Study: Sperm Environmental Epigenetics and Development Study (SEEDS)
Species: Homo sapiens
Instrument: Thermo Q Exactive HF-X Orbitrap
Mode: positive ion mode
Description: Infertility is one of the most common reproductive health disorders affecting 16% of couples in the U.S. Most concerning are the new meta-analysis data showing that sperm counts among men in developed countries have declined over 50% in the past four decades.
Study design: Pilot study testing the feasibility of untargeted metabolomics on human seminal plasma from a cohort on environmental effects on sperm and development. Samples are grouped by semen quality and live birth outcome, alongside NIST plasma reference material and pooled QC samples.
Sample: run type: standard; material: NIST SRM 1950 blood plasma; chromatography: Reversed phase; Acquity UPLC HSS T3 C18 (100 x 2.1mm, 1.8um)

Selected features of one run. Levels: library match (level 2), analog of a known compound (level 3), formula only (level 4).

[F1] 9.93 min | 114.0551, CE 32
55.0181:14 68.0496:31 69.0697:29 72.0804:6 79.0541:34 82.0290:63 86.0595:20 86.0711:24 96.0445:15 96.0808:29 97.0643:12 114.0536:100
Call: Likely formula C5H7NO2 ([M+H]+, ion C5H8NO2+). (p = 0.97).
Candidates for C5H7NO2 [M+H]+, with the chance of each: N-Methylsuccinimide, CN1C(=O)CCC1=O (0.12); something else (0.88)
Peak formulas, by exact mass: 55.0181 C3H3O+ (C2H5NO lost); 68.0496 C4H6N+ (CH2O2 lost); 82.0290 C4H4NO+ (CH4O lost); 86.0595 C4H8NO+ (CO lost); 96.0445 C5H6NO+ (H2O lost)

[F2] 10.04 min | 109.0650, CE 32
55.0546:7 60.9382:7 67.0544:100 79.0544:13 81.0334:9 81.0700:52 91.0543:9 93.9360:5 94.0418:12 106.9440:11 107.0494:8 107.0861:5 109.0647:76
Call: Likely formula C7H8O ([M+H]+, ion C7H9O+). (p = 0.98).
Peak formulas, by exact mass: 55.0546 C4H7+ (C3H2O lost); 67.0544 C5H7+ (C2H2O lost); 79.0544 C6H7+ (CH2O lost); 81.0334 C5H5O+ (C2H4 lost); 81.0700 C6H9+ (CO lost); 91.0543 C7H7+ (H2O lost); 94.0418 C6H6O+•; 109.0647 C7H9O+ precursor

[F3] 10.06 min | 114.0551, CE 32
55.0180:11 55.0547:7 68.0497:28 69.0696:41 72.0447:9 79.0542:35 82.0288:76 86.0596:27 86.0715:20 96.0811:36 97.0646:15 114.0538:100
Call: Likely formula C5H7NO2 ([M+H]+, ion C5H8NO2+). (p = 0.97).
Candidates for C5H7NO2 [M+H]+, with the chance of each: N-Methylsuccinimide, CN1C(=O)CCC1=O (0.12); something else (0.88)
Peak formulas, by exact mass: 55.0180 C3H3O+ (C2H5NO lost); 55.0547 C4H7+ (CHNO2 lost); 68.0497 C4H6N+ (CH2O2 lost); 72.0447 C3H6NO+ (C2H2O lost); 82.0288 C4H4NO+ (CH4O lost); 86.0596 C4H8NO+ (CO lost); 114.0538 C5H8NO2+ precursor

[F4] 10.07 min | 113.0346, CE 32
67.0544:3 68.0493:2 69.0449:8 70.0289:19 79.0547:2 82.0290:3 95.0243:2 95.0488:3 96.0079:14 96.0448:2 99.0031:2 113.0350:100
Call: Formula C4H4N2O2, ion [M+H]+. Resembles Uracil (O=c1cc[nH]c(=O)[nH]1) but not peak for peak; possibly an isomer.
Peak formulas, by exact mass: 69.0449 C3H5N2+ (CO2 lost); 70.0289 C3H4NO+ (HNCO lost); 95.0243 C4H3N2O+ (H2O lost); 96.0079 C4H2NO2+ (NH3 lost); 113.0350 C4H5N2O2+ precursor

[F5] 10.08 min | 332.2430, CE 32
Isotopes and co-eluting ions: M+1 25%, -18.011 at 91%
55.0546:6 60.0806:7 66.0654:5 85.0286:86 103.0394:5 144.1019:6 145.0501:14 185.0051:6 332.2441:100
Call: Lipid: CAR 10:0;O (C17H33NO5, [M+H]+). Only the carbons, unsaturation and extra oxygens of the chain are known.
Peak formulas, by exact mass: 55.0546 C4H7+; 60.0806 C3H10N+; 85.0286 C4H5O2+; 103.0394 C4H7O3+; 144.1019 C7H14NO2+; 145.0501 C6H9O4+; 332.2441 C17H34NO5+ precursor

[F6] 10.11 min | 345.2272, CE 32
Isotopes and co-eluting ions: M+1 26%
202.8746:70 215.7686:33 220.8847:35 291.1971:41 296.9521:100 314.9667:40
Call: No confident match or formula.

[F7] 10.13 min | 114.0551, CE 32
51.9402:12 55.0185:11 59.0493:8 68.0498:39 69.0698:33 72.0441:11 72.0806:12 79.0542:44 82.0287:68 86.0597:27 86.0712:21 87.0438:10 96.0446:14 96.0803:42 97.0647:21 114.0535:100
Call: Likely formula C5H7NO2 ([M+H]+, ion C5H8NO2+). (p = 0.96).
Candidates for C5H7NO2 [M+H]+, with the chance of each: N-Methylsuccinimide, CN1C(=O)CCC1=O (0.12); something else (0.88)
Peak formulas, by exact mass: 55.0185 C3H3O+ (C2H5NO lost); 59.0493 C3H7O+ (C2HNO lost); 68.0498 C4H6N+ (CH2O2 lost); 72.0441 C3H6NO+ (C2H2O lost); 82.0287 C4H4NO+ (CH4O lost); 86.0597 C4H8NO+ (CO lost); 87.0438 C4H7O2+ (HCN lost); 96.0446 C5H6NO+ (H2O lost)

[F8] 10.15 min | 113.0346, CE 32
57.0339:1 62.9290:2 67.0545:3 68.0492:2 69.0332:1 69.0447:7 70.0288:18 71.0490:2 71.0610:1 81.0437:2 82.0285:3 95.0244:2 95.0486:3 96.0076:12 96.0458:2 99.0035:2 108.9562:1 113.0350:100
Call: Likely formula C4H4N2O2 ([M+H]+, ion C4H5N2O2+). (p = 0.98).
Candidates for C4H4N2O2 [M+H]+, with the chance of each: Uracil, O=c1cc[nH]c(=O)[nH]1 (0.47); something else (0.53)
Peak formulas, by exact mass: 57.0339 C3H5O+ (CN2O lost); 69.0447 C3H5N2+ (CO2 lost); 70.0288 C3H4NO+ (HNCO lost); 95.0244 C4H3N2O+ (H2O lost); 96.0076 C4H2NO2+ (NH3 lost); 113.0350 C4H5N2O2+ precursor

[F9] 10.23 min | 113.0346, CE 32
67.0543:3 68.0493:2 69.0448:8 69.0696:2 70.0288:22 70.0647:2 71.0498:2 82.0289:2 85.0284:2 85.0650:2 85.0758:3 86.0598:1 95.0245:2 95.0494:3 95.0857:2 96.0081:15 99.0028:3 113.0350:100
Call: Likely formula C4H4N2O2 ([M+H]+, ion C4H5N2O2+). Class: Diazines. (p = 0.99).
Candidates for C4H4N2O2 [M+H]+, with the chance of each: Uracil, O=c1cc[nH]c(=O)[nH]1 (0.48); something else (0.52)
Peak formulas, by exact mass: 69.0448 C3H5N2+ (CO2 lost); 70.0288 C3H4NO+ (HNCO lost); 95.0245 C4H3N2O+ (H2O lost); 96.0081 C4H2NO2+ (NH3 lost); 113.0350 C4H5N2O2+ precursor

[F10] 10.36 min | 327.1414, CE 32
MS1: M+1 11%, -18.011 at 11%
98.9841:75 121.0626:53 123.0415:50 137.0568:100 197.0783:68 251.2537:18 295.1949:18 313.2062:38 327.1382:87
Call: No annotation.

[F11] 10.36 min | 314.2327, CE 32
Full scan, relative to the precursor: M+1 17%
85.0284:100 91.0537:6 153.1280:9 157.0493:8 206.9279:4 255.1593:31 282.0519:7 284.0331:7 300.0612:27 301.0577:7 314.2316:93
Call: acylcarnitine; CAR 10:1; C17H31NO4; [M+H]+. Double-bond position and branching are not determined.
Peak formulas, by exact mass: 85.0284 C4H5O2+; 91.0537 C7H7+; 153.1280 C10H17O+; 157.0493 C7H9O4+; 255.1593 C14H23O4+ (C3H9N lost); 314.2316 C17H32NO4+ precursor

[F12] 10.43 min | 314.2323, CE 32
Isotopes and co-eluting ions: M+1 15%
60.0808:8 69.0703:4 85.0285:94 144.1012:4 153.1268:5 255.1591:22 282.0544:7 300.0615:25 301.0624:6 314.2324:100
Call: CAR 10:1, C17H31NO4, [M+H]+; acylcarnitine by its class-specific fragments.
Peak formulas, by exact mass: 60.0808 C3H10N+; 69.0703 C5H9+; 85.0285 C4H5O2+; 144.1012 C7H14NO2+; 153.1268 C10H17O+; 255.1591 C14H23O4+ (C3H9N lost); 314.2324 C17H32NO4+ precursor
